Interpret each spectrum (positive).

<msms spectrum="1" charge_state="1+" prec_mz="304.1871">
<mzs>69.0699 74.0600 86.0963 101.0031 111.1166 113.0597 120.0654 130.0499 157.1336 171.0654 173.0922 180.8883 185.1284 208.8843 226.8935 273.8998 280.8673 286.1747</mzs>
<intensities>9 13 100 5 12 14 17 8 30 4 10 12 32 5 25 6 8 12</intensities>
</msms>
Ion C13H26N3O5+, likely [M+H]+ of C13H25N3O5; structure open. Class: Polypeptides. Estimated probability 0.91. Retention 140 s.
Peak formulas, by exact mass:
  286.1747 C13H24N3O4+ (loss of H2O)
  185.1284 C9H17N2O2+
  173.0922 C7H13N2O3+
  171.0654 C8H11O4+
  157.1336 C8H17N2O+
  130.0499 C5H8NO3+
  120.0654 C4H10NO3+
  113.0597 C6H9O2+
  111.1166 C8H15+
  86.0963 C5H12N+
  74.0600 C3H8NO+
  69.0699 C5H9+
Structure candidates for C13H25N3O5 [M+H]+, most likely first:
  Ile-Ala-Thr, CCC(C)C(N)C(=O)NC(C)C(=O)NC(C(=O)O)C(C)O 23%
  Ile-Thr-Ala, CCC(C)C(N)C(=O)NC(C(=O)NC(C)C(=O)O)C(C)O 4%
  other 73%

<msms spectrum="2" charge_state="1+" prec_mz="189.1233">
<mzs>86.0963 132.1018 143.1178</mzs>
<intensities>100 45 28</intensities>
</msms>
Ion C8H17N2O3+, likely [M+H]+ of C8H16N2O3; structure open. Class: Carboxylic acids and derivatives. Estimated probability 0.98. Retention 141 s.
Peak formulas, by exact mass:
  143.1178 C7H15N2O+ (loss of CH2O2)
  132.1018 C6H14NO2+ (loss of C2H3NO)
  86.0963 C5H12N+
Structure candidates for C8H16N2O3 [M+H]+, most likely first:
  Gly-Ile, CCC(C)C(NC(=O)CN)C(=O)O 16%
  Gly-Leu, CC(C)CC(NC(=O)CN)C(=O)O 12%
  other 72%

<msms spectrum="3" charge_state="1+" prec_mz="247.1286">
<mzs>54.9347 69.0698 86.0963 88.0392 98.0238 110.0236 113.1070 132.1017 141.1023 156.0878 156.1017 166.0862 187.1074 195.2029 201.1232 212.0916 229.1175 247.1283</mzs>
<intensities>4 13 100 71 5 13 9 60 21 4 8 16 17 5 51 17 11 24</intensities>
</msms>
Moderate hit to aspartylleucine, CC(C)CC(NC(=O)C(N)CC(=O)O)C(=O)O; C10H18N2O5 as [M+H]+. The formula is firmer than the structure. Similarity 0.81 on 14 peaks. Retention 141 s.
Peak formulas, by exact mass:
  247.1283 precursor
  229.1175 C10H17N2O4+ (loss of H2O)
  212.0916 C10H14NO4+ (loss of H2O + NH3)
  201.1232 C9H17N2O3+ (loss of CH2O2)
  187.1074 C8H15N2O3+ (loss of C2H4O2)
  166.0862 C9H12NO2+ (loss of CH7NO3)
  156.1017 C8H14NO2+ (loss of C2H5NO3)
  141.1023 C7H13N2O+
  132.1017 C6H14NO2+
  113.1070 C6H13N2+
  110.0236 C5H4NO2+
  98.0238 C4H4NO2+
  88.0392 C3H6NO2+
  86.0963 C5H12N+
  69.0698 C5H9+

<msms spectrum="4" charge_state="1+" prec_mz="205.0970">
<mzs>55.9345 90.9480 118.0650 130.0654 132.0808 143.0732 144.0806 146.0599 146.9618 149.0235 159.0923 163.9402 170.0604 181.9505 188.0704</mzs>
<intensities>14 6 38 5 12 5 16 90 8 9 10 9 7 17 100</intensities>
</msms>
Tryptophan, C11H12N2O2, [M+H]+, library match (level 2). SMILES [nH]1cc(CC(N)C(=O)O)c2ccccc12. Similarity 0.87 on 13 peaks. Retention 141 s.
Peak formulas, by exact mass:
  188.0704 C11H10NO2+ (loss of NH3)
  170.0604 C11H8NO+ (loss of H2O + NH3)
  159.0923 C10H11N2+ tryptophan immonium
  146.0599 C9H8NO+ (loss of C2H5NO)
  144.0806 C10H10N+ (loss of CH3NO2)
  132.0808 C9H10N+ (*Cc1c[nH]c2ccccc12)
  130.0654 C9H8N+ indolylmethyl (quinolinium)
  118.0650 C8H8N+ (*c1c[nH]c2ccccc12)

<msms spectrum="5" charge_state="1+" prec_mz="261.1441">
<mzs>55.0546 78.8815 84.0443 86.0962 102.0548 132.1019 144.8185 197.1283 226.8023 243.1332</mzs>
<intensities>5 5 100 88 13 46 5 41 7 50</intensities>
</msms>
Ion C11H21N2O5+, likely [M+H]+ of C11H20N2O5; structure open. Class: Carboxylic acids and derivatives. Estimated probability 0.97. Retention 141 s.
Peak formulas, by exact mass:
  243.1332 C11H19N2O4+ (loss of H2O)
  197.1283 C10H17N2O2+ (loss of CH2O2 + H2O)
  132.1019 C6H14NO2+
  102.0548 C4H8NO2+
  86.0962 C5H12N+
  84.0443 C4H6NO+
  55.0546 C4H7+
Structure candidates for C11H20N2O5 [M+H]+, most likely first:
  glutamylisoleucine, CCC(C)C(NC(=O)C(N)CCC(=O)O)C(=O)O 43%
  Glu-Leu, CC(C)CC(NC(=O)C(N)CCC(=O)O)C(=O)O 3%
  gamma-Glu-Ile, CCC(C)C(NC(=O)CCC(N)C(=O)O)C(=O)O 3%
  other 51%

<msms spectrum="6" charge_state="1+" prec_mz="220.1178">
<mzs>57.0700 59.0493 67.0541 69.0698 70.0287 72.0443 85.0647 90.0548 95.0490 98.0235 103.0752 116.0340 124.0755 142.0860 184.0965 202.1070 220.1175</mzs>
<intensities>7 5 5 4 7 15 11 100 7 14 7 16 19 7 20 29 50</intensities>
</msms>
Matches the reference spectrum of pantothenic acid. Formula C9H17NO5, ion [M+H]+, structure CC(C)(CO)C(O)C(=O)NCCC(=O)O. (Organic oxygen compounds > Organooxygen compounds). Retention 142 s.
Peak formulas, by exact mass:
  220.1175 precursor
  202.1070 C9H16NO4+ (loss of H2O)
  184.0965 C9H14NO3+ (loss of 2 H2O)
  142.0860 C7H12NO2+ (loss of C2H6O3)
  124.0755 C7H10NO+ (loss of C2H8O4)
  116.0340 C4H6NO3+ (*C(=O)NCCC(=O)O)
  103.0752 C5H11O2+ (*C(O)C(C)(C)CO)
  98.0235 C4H4NO2+
  95.0490 C6H7O+
  90.0548 C3H8NO2+
  85.0647 C5H9O+
  72.0443 C3H6NO+
  70.0287 C3H4NO+
  69.0698 C5H9+
  67.0541 C5H7+
  59.0493 C3H7O+
  57.0700 C4H9+

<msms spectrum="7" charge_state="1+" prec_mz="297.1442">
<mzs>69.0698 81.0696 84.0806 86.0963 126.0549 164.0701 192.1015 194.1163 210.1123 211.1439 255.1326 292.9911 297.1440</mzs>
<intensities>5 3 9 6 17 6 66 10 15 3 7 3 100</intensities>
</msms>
Ion C14H21N2O5+, likely [M+H]+ of C14H20N2O5; structure open. Class: Carboxylic acids and derivatives. Estimated probability 0.97. Retention 142 s.
Peak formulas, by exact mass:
  297.1440 precursor
  255.1326 C12H19N2O4+ (loss of C2H2O)
  211.1439 C11H19N2O2+ (loss of C3H2O3)
  210.1123 C11H16NO3+ (loss of C3H5NO2)
  192.1015 C11H14NO2+
  164.0701 C9H10NO2+
  126.0549 C6H8NO2+
  86.0963 C5H12N+
  84.0806 C5H10N+
  81.0696 C6H9+
  69.0698 C5H9+
Structure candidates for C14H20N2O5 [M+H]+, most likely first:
  CC(=O)NC(CCCCn1cc(O)c(=O)cc1C)C(=O)O (in silico) 7%
  CC(=O)NC(CCCCn1ccc(=O)c(O)c1C)C(=O)O (in silico) 5%
  CC(=O)NC(CCCCNCC(=O)c1ccco1)C(=O)O (in silico) 4%
  other 84%

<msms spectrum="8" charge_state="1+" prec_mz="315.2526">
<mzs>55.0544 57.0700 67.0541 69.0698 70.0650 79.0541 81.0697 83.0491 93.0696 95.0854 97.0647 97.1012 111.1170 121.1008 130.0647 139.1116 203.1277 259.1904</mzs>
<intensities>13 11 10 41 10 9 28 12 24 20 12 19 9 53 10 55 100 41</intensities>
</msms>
[M+H]+, C18H34O4, CCCCOC(=O)CCCCCCCCC(=O)OCCCC, Dibutyl sebacate [level 2]. (Lipids and lipid-like molecules / Fatty Acyls). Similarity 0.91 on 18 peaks. Retention 142 s.
Peak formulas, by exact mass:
  259.1904 C14H27O4+ (*OC(=O)CCCCCCCCC(=O)OCCCC)
  203.1277 C10H19O4+
  139.1116 C9H15O+
  121.1008 C9H13+
  111.1170 C8H15+
  97.1012 C7H13+
  97.0647 C6H9O+
  95.0854 C7H11+
  93.0696 C7H9+
  83.0491 C5H7O+
  81.0697 C6H9+
  79.0541 C6H7+
  69.0698 C5H9+
  67.0541 C5H7+
  57.0700 C4H9+ (*CCCC)
  55.0544 C4H7+

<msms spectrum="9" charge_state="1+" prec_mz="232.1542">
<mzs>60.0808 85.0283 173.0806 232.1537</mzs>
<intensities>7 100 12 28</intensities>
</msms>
Lipid: CAR 4:0 (C11H21NO4, [M+H]+). Retention 143 s.
Peak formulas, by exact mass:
  232.1537 precursor
  173.0806 C8H13O4+ (loss of C3H9N)
  85.0283 C4H5O2+
  60.0808 C3H10N+

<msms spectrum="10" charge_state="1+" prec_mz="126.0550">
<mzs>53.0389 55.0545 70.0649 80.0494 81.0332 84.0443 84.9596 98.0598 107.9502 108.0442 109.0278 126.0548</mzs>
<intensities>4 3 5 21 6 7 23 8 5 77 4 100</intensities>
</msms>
Ion formula C6H8NO2+; adduct and structure open. Class: Phenols. May be an in-source fragment. Estimated probability 1.00. Retention 143 s.
Peak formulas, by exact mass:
  126.0548 precursor
  109.0278 C6H5O2+ (loss of NH3)
  108.0442 C6H6NO+ (loss of H2O)
  98.0598 C5H8NO+ (loss of CO)
  84.0443 C4H6NO+ (loss of C2H2O)
  81.0332 C5H5O+ (loss of CH3NO)
  80.0494 C5H6N+ (loss of CH2O2)
  70.0649 C4H8N+ (loss of C2O2)
  55.0545 C4H7+ (loss of C2HNO2)
  53.0389 C4H5+ (loss of C2H3NO2)

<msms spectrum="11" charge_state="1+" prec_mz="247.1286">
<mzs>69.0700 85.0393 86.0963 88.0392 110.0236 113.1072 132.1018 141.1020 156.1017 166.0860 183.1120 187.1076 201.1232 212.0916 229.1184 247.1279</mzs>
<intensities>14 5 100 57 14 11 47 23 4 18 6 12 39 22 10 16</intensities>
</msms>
[M+H]+ of C10H18N2O5. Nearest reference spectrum aspartylleucine, CC(C)CC(NC(=O)C(N)CC(=O)O)C(=O)O; the fit is partial, so an isomer is as likely. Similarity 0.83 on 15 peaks. Retention 145 s.
Peak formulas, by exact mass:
  247.1279 precursor
  229.1184 C10H17N2O4+ (loss of H2O)
  212.0916 C10H14NO4+ (loss of H2O + NH3)
  201.1232 C9H17N2O3+ (loss of CH2O2)
  187.1076 C8H15N2O3+ (loss of C2H4O2)
  183.1120 C9H15N2O2+ (loss of CH2O2 + H2O)
  166.0860 C9H12NO2+ (loss of CH7NO3)
  156.1017 C8H14NO2+ (loss of C2H5NO3)
  141.1020 C7H13N2O+
  132.1018 C6H14NO2+
  113.1072 C6H13N2+
  110.0236 C5H4NO2+
  88.0392 C3H6NO2+
  86.0963 C5H12N+
  85.0393 C3H5N2O+
  69.0700 C5H9+

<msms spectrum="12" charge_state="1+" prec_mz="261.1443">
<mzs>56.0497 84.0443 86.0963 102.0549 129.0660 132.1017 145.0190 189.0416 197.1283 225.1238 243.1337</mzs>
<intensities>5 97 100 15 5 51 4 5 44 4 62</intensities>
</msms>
Ion C11H21N2O5+, likely [M+H]+ of C11H20N2O5; structure open. Class: Carboxylic acids and derivatives. Estimated probability 0.98. Retention 145 s.
Peak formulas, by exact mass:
  243.1337 C11H19N2O4+ (loss of H2O)
  225.1238 C11H17N2O3+ (loss of 2 H2O)
  197.1283 C10H17N2O2+ (loss of CH2O2 + H2O)
  132.1017 C6H14NO2+
  129.0660 C5H9N2O2+
  102.0549 C4H8NO2+
  86.0963 C5H12N+
  84.0443 C4H6NO+
  56.0497 C3H6N+
Structure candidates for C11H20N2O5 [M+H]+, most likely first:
  glutamylisoleucine, CCC(C)C(NC(=O)C(N)CCC(=O)O)C(=O)O 43%
  Glu-Leu, CC(C)CC(NC(=O)C(N)CCC(=O)O)C(=O)O 3%
  gamma-Glu-Ile, CCC(C)C(NC(=O)CCC(N)C(=O)O)C(=O)O 3%
  other 51%

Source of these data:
Organism or sample type: Mus musculus
Instrument: Q Exactive
Sample metadata: extract: 70% methanol; material: jejunum; genotype: Baat knockout
Dataset: BAAT knockout mouse metabolome
